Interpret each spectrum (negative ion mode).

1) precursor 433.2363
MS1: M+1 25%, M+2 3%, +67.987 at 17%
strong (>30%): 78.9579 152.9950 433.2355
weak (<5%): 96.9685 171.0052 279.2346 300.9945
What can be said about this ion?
Peaks explained: 152.9950 C3H6O5P-, 96.9685 H2O4P-, 78.9579 O3P-. The ion is C21H38O7P-. Likely class: Glycerophospholipids. It comes off at 9.4 min. CE 40.

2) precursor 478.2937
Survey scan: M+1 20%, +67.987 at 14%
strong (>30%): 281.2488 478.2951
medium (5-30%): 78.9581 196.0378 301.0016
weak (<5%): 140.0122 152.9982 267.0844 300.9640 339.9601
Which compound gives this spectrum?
LPE 18:1, C23H46NO7P, [M-H]- (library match). (lysophosphatidylethanolamine). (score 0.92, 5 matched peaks). It comes off at 9.5 min. CE 40.

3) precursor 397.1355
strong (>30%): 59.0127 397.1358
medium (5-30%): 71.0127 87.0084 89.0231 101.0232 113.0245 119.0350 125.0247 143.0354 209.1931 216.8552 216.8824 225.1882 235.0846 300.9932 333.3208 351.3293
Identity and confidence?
Assigned ions: 101.0232 C4H5O3-, 89.0231 C3H5O3-, 71.0127 C3H3O2-, 59.0127 C2H3O2-. Ion C15H25O12-, likely [M-H]- of C15H26O12; structure open. It comes off at 9.6 min. CE 40.

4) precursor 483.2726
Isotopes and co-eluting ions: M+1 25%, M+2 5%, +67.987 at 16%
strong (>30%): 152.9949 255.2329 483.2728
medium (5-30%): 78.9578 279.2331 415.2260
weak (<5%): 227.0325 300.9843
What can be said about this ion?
Assigned ions: 152.9949 C3H6O5P-, 78.9578 O3P-. lysophosphatidylglycerol; LPG 16:0; C22H45O9P; [M-H]-. It comes off at 9.8 min. CE 40.

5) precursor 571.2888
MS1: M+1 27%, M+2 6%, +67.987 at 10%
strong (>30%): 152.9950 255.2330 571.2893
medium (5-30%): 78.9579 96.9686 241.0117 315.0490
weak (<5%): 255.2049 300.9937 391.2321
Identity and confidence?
Main product ions: 152.9950 C3H6O5P-, 78.9579 O3P-. lysophosphatidylinositol; LPI 16:0; C25H49O12P; [M-H]-. It comes off at 9.8 min. CE 40.

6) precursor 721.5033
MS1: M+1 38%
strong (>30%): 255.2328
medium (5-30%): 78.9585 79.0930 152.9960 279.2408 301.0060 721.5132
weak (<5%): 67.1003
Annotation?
Lipid: PG 16:0_16:0 (C38H75O10P, [M-H]-). The spectrum gives chain length, not branching or attachment site. It comes off at 9.8 min. CE 40.

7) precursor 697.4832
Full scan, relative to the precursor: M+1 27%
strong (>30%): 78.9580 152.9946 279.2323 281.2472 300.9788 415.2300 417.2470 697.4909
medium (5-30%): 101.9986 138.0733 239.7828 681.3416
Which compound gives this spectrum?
Assigned ions: 281.2472 C18H33O2-, 152.9946 C3H6O5P-, 78.9580 O3P-. [M-H]- of PA 18:1_18:2, C39H71O8P (rule-based lipid annotation). It comes off at 9.8 min. CE 40.

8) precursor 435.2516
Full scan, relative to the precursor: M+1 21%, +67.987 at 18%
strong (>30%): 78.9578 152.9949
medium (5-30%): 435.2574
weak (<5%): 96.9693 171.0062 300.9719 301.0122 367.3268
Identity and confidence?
Diagnostic: 152.9949 glycerophosphate minus water, 96.9693 dihydrogen phosphate, 78.9578 metaphosphate. [M-H]- of LPA 18:1, C21H41O7P; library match, given at the level the spectrum supports. Belongs to lysophosphatidic acid. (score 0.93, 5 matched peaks). It comes off at 10.1 min. CE 40.

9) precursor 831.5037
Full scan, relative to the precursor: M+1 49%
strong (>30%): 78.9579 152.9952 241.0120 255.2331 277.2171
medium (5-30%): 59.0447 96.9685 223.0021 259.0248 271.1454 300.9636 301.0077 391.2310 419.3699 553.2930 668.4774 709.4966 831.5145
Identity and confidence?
Fragment formulas: 391.2310 C19H35O8-, 152.9952 C3H6O5P-, 96.9685 H2O4P-, 78.9579 O3P-. Ion C43H76O13P-, likely [M-H]- of C43H77O13P; structure open. Likely class: Glycerophospholipids. It comes off at 10.6 min. CE 40.

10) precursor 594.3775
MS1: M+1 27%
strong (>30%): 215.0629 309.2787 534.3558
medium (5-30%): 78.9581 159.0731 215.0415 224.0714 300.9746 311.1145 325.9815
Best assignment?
Fragment formulas: 309.2787 C20H37O2-, 78.9581 O3P-. lysophosphatidylcholine; LPC 20:1; C28H56NO7P; [M+HCOO]-. The chain is known only by its carbons and double bonds. It comes off at 10.7 min. CE 40.

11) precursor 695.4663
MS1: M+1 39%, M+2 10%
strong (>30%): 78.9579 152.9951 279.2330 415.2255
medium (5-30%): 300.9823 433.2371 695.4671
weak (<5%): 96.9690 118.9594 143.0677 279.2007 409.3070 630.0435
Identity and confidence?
Fragments: 152.9951 C3H6O5P-, 96.9690 H2O4P-, 78.9579 O3P-. [M-H]- of PA 18:2_18:2, C39H69O8P (rule-based lipid annotation). It comes off at 10.9 min. CE 40.

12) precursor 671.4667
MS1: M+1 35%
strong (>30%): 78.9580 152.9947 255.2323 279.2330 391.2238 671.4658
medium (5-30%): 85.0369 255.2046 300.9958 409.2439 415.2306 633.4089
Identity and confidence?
Assigned ions: 391.2238 C19H36O6P-, 152.9947 C3H6O5P-, 78.9580 O3P-. Level 3: PA 16:0_18:2 | C37H69O8P | [M-H]-. It comes off at 11.1 min. CE 40.

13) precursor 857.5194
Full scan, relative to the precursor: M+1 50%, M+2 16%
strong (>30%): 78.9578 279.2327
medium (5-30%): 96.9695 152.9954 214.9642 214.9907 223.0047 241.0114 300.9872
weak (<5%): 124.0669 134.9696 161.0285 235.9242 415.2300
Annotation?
Fragment formulas: 152.9954 C3H6O5P-, 78.9578 O3P-. Head-group and chain ions give phosphatidylinositol: PI 18:2_18:2, C45H79O13P, [M-H]-. It comes off at 11.2 min. CE 40.

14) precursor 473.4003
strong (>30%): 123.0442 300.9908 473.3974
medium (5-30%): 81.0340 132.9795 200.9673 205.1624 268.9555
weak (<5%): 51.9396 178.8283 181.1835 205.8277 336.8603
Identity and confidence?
Main product ions: 123.0442 C7H7O2-, 81.0340 C5H5O-. Ion C31H53O3-, likely [M-H]- of C31H54O3; structure open. It comes off at 11.3 min. CE 40.
Chance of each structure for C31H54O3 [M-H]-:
2'-oxo-5-pentacosylresorcinol, CCCCCCCCCCCCCCCCCCCCCCCC(=O)Cc1cc(O)cc(O)c1 (52%)
not listed (48%)

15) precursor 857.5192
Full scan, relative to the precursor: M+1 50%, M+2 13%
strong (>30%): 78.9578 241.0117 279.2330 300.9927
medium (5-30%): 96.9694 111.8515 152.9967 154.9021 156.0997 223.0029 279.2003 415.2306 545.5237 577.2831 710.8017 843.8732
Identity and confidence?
Fragments: 300.9927 C7H10O11P-, 96.9694 H2O4P-, 78.9578 O3P-. Fragments are those of a phosphatidylinositol. Mass fits PI 18:2_18:2, C45H79O13P, as [M-H]-. Chain lengths come from the fragments; sn-positions and double-bond positions are open. It comes off at 11.6 min. CE 40.

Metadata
Source: Triticum aestivum
Mass spectrometer: Thermo Q Exactive HF-X Orbitrap
Method: negative polarity, C18
Strain: Zhengmai 7698
Material: grain
Extract: 80% methanol
Sample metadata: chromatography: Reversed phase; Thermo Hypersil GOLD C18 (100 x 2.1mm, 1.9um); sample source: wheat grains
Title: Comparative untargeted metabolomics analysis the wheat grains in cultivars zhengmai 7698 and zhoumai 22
